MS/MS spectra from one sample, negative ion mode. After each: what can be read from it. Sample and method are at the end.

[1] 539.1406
> '59.0138': 10 C2H3O2-
> '61.9883': 10
> '96.9602': 9
> '123.0090': 15
> '125.0246': 33 C6H5O3-
> '135.0454': 14 C8H7O2-
> '139.0040': 8
> '151.0038': 9
> '165.0196': 7 C8H5O4-
> '165.0559': 13 C9H9O3-
> '168.0065': 8 C7H4O5-•
> '169.0144': 52 C7H5O5-
> '195.0664': 8 C10H11O4-
> '225.0767': 11 C11H13O5-
> '313.0562': 15 C13H13O9-
> '377.1242': 14 C19H21O8-
> '509.1288': 26 C23H25O13- loss of CH2O
> '539.1394': 100 C24H27O14- precursor
What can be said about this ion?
The ion is C24H27O14-. (p = 1.00). Energy setting: 27.5.

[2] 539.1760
> '59.0138': 46 C2H3O2-
> '71.0139': 20 C3H3O2-
> '89.0246': 17 C3H5O3-
> '101.0246': 17 C4H5O3-
> '108.0219': 33 C6H4O2-•
> '109.0298': 21 C6H5O2-
> '125.0246': 21 C6H5O3-
> '135.0454': 100 C8H7O2-
> '152.0118': 32 C7H4O4-•
> '153.0200': 16 C7H5O4-
> '163.1131': 27 C11H15O-
> '169.0146': 27 C7H5O5-
> '181.0508': 21 C9H9O4-
> '211.0249': 18 C9H7O6-
> '271.0459': 21 C11H11O8-
> '359.1130': 18 C19H19O7-
> '377.1241': 20 C19H21O8-
> '387.1661': 26 C18H27O9-
Annotation?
Likely formula C25H32O13 ([M-H]-, ion C25H31O13-). (p = 0.99). Energy setting: 27.5.

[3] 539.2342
> '57.0345': 3 C3H5O-
> '59.0138': 26 C2H3O2-
> '71.0139': 12 C3H3O2-
> '73.0294': 3 C3H5O2-
> '85.0295': 4 C4H5O2-
> '89.0246': 8 C3H5O3-
> '101.0246': 8 C4H5O3-
> '113.0244': 3 C5H5O3-
> '125.0242': 3 C6H5O3-
> '139.1131': 20 C9H15O-
> '151.0612': 7 C5H11O5-
> '169.1237': 4 C10H17O2-
> '181.1235': 6 C11H17O2-
> '183.1028': 23 C10H15O3-
> '197.1189': 3 C11H17O3-
> '225.1134': 16 C12H17O4-
> '243.1245': 6 C12H19O5-
> '539.2347': 100 C23H39O14- precursor
Best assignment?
Likely formula C23H40O14 ([M-H]-, ion C23H39O14-). (p = 0.92). Energy setting: 27.5.

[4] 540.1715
> '59.0138': 9 C2H3O2-
> '61.9883': 100
> '71.0139': 5 C3H3O2-
> '89.0245': 6 C3H5O3-
> '123.0091': 4
> '125.0247': 6 C6H5O3-
> '151.0038': 3
> '168.0066': 2
> '169.0145': 8 C7H5O5-
> '211.0247': 4
> '271.0460': 4 C11H11O8-
> '272.0492': 3
Identity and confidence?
Formula only (level 4): ion C24H30NO13-; adduct uncertain. Energy setting: 27.5.

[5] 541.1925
> '59.0138': 62 C2H3O2-
> '71.0139': 47 C3H3O2-
> '89.0246': 50 C3H5O3-
> '96.9602': 32
> '101.0245': 28 C4H5O3-
> '125.0246': 26 C6H5O3-
> '149.0245': 28 C8H5O3-
> '150.0325': 100 C8H6O3-•
> '151.0405': 37 C8H7O3-
> '165.0559': 92 C9H9O3-
> '179.0716': 30 C10H11O3-
> '181.0509': 100 C9H9O4-
> '182.0585': 47 C9H10O4-•
> '183.0664': 86 C9H11O4-
> '195.0664': 56 C10H11O4-
> '313.0925': 21 C14H17O8-
> '343.1024': 22
> '493.1762': 44
Best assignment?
Formula only (level 4): ion C25H33O13-; adduct uncertain. Energy setting: 27.5.

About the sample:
Species named by the depositors: Quercus aliena var. acutiserrata
Acquired on: Q Exactive
Dataset: Reference metabolome of Quercus aliena var. acutiserrata, several tissues, redundant spectra removed
